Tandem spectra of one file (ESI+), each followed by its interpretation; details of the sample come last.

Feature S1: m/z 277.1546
72.0449 3 C3H6NO+
86.0969 31 C5H12N+ (loss of C10H9NO3)
107.0494 35 C7H7O+ (loss of C8H14N2O2)
114.0915 8 C6H12NO+ (loss of C9H9NO2)
119.0492 4 C8H7O+ (loss of C7H14N2O2)
121.0648 5 C8H9O+ (loss of C7H12N2O2)
136.0756 100 C8H10NO+ (loss of C7H11NO2)
171.1126 20 C8H15N2O2+ (loss of C7H6O)
204.1380 12 C13H18NO+ (loss of C2H3NO2)
220.7458 3
220.7717 4
232.1331 5 C14H18NO2+ (loss of CH3NO)
249.1599 7 C14H21N2O2+ (loss of CO)
277.1540 12 precursor
Annotation: C15H20N2O3, seen as [M+H]+. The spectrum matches Cyclo(Tyr-Leu), CC(C)CC1NC(=O)C(Cc2ccc(O)cc2)NC1=O (MSI level 2). Stereochemistry is not determined. RT = 2.1 min

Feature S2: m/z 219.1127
70.0656 6 C4H8N+ (loss of C8H7NO2)
72.0449 5 C3H6NO+ (loss of C9H9NO)
84.0814 9 C5H10N+ (loss of C7H5NO2)
91.0546 3
95.0494 3
105.0703 2
120.0809 100 C8H10N+ (loss of C4H5NO2)
128.0580 5
146.0965 10 C10H12N+ (loss of C2H3NO2)
148.0753 2
174.0908 4 C11H12NO+ (loss of CH3NO)
191.1177 9 C11H15N2O+ (loss of CO)
203.1428 4
219.1132 11 precursor
Annotation: Composition C12H15N2O2+; not identified further. Likely class: Carboxylic acids and derivatives. Confidence 1.00. RT = 2.1 min.
Candidates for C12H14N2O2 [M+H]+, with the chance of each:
Cyclo(L-Phe-Ala), CC1NC(=O)C(Cc2ccccc2)NC1=O: 0.46
not listed: 0.54

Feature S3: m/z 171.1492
55.0549 11 C4H7+ (loss of C5H12N2O)
69.0705 4
72.0450 94 C3H6NO+ (loss of C6H13N)
72.0812 3
83.0861 22 C6H11+ (loss of C3H8N2O)
86.0969 12 C5H12N+ (loss of C4H7NO)
87.0556 3
89.0714 100 C3H9N2O+ (loss of C6H10)
97.0651 3
114.0915 5 C6H12NO+ (loss of C3H7N)
126.0911 4
141.9697 3
148.9766 3
171.1491 73 precursor
Annotation: Ion C9H19N2O+, likely [M+H]+ of C9H18N2O; structure open. Confidence 0.94. RT = 2.0 min.
Candidates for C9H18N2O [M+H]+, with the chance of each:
3-Cyclohexyl-1,1-dimethylurea, CN(C)C(=O)NC1CCCCC1: 0.38
not listed: 0.62

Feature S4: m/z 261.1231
70.0657 88 C4H8N+ (loss of C10H9NO3)
86.0606 11 C4H8NO+ (loss of C10H9NO2)
98.0604 21 C5H8NO+ (loss of C9H9NO2)
107.0496 30 C7H7O+ (loss of C7H10N2O2)
114.0552 10 C5H8NO2+ (loss of C9H9NO)
120.0808 66 C8H10N+ (loss of C6H7NO3)
121.0653 10 C8H9O+ (loss of C6H8N2O2)
136.0757 100 C8H10NO+ (loss of C6H7NO2)
154.0739 7
155.0810 20 C7H11N2O2+ (loss of C7H6O)
215.1185 9 C13H15N2O+ (loss of CH2O2)
220.9325 10
233.1282 8 C13H17N2O2+ (loss of CO)
261.1236 60 precursor
Annotation: Ion C14H17N2O3+, likely [M+H]+ of C14H16N2O3; structure open. Confidence 0.91. RT = 2.2 min.
Candidates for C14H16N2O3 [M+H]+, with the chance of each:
cyclo(Phe-4-Hyp), O=C1C(Cc2ccccc2)N=C(O)C2CC(O)CN12: 0.30
cyclo(tyrosyl-prolyl), O=C1NC(Cc2ccc(O)cc2)C(=O)N2CCCC12: 0.27
cyclo(-L-Phe-D-6-Hyp), O=C1C(Cc2ccccc2)N=C(O)C2(O)CCCN12: 0.09
O=C1NC(Cc2ccccc2)C(=O)N2CCC(O)C12: 0.03
not listed: 0.31

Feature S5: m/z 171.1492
55.0549 14 C4H7+ (loss of C5H12N2O)
56.9656 2
69.0704 4 C5H9+ (loss of C4H10N2O)
72.0450 97 C3H6NO+ (loss of C6H13N)
72.0812 6 C4H10N+ (loss of C5H9NO)
83.0861 25 C6H11+ (loss of C3H8N2O)
86.0969 9 C5H12N+ (loss of C4H7NO)
89.0714 100 C3H9N2O+ (loss of C6H10)
98.0967 5 C6H12N+ (loss of C3H7NO)
107.0495 8
114.0916 4 C6H12NO+ (loss of C3H7N)
126.0915 5 C7H12NO+ (loss of C2H7N)
169.0566 3
171.1493 90 precursor
Annotation: Ion C9H19N2O+, likely [M+H]+ of C9H18N2O; structure open. Confidence 0.94. RT = 2.1 min.
Candidates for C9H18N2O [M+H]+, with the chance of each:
3-Cyclohexyl-1,1-dimethylurea, CN(C)C(=O)NC1CCCCC1: 0.38
not listed: 0.62

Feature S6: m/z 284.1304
105.0701 100 C8H9+ (loss of C6H13NO3S)
121.0650 31 C8H9O+ (loss of C6H13NO2S)
134.0962 22 C9H12N+ (loss of C5H10O3S)
162.0914 31 C10H12NO+ (loss of C4H10O2S)
164.1064 14 C10H14NO+ (loss of C4H8O2S)
197.0706 9
200.1057 7
225.1021 27
242.1286 15
243.0914 15
248.1101 9 C14H18NOS+ (loss of 2 H2O)
261.1026 10
266.1201 31
269.9770 14
Annotation: Ion C14H22NO3S+, likely [M+H]+ of C14H21NO3S; structure open. Confidence 0.94. RT = 2.0 min.
Candidates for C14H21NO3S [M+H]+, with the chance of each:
CSCC(O)C(O)C(C=O)NCCc1ccccc1 (in silico): 0.11
not listed: 0.89

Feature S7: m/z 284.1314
61.0113 10 C2H5S+
91.0216 8 C3H7OS+ (loss of C11H15NO2)
103.0217 5 C4H7OS+ (loss of C10H15NO2)
105.0702 100 C8H9+ (loss of C6H13NO3S)
122.0966 7 C8H12N+ (loss of C6H10O3S)
127.0213 4
134.0965 11 C9H12N+ (loss of C5H10O3S)
162.0914 14 C10H12NO+ (loss of C4H10O2S)
163.0422 11 C6H11O3S+ (loss of C8H11N)
200.1069 8 C13H14NO+ (loss of CH8O2S)
218.1176 4 C13H16NO2+ (loss of CH6OS)
248.1100 8 C14H18NOS+ (loss of 2 H2O)
266.1207 19 C14H20NO2S+ (loss of H2O)
284.1322 6 precursor
Annotation: Ion C14H22NO3S+, likely [M+H]+ of C14H21NO3S; structure open. Likely class: Benzene and substituted derivatives. Confidence 0.97. RT = 2.1 min.
Candidates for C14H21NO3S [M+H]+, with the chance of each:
CSCC(O)C(O)C(C=O)NCCc1ccccc1 (in silico): 0.11
not listed: 0.89

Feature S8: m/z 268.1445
74.0968 3
121.0649 13 C8H9O+ (loss of C8H9N3)
135.0918 32 C8H11N2+ (loss of C8H7NO)
136.0615 3
136.0995 100 C8H12N2+•
158.8802 2
209.1069 5 C14H13N2+ (loss of C2H5NO)
223.0865 9 C14H11N2O+ (loss of C2H7N)
268.1440 75 precursor
Annotation: Composition C16H18N3O+; not identified further. Confidence 0.99. RT = 2.0 min.
Candidates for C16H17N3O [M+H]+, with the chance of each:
3-[2-(dimethylamino)anilino]-1,3-dihydroindol-2-one, CN(C)c1ccccc1NC1C(=O)Nc2ccccc21: 0.10
3-[4-(dimethylamino)anilino]-1,3-dihydroindol-2-one, CN(C)c1ccc(NC2C(=O)Nc3ccccc32)cc1: 0.06
not listed: 0.84

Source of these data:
Organism or sample type: Escherichia coli
Instrument: Q Exactive HF
Preparation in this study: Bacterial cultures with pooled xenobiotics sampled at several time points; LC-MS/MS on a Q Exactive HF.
Sample: time: time point 8; method: Q Exactive HF
Dataset: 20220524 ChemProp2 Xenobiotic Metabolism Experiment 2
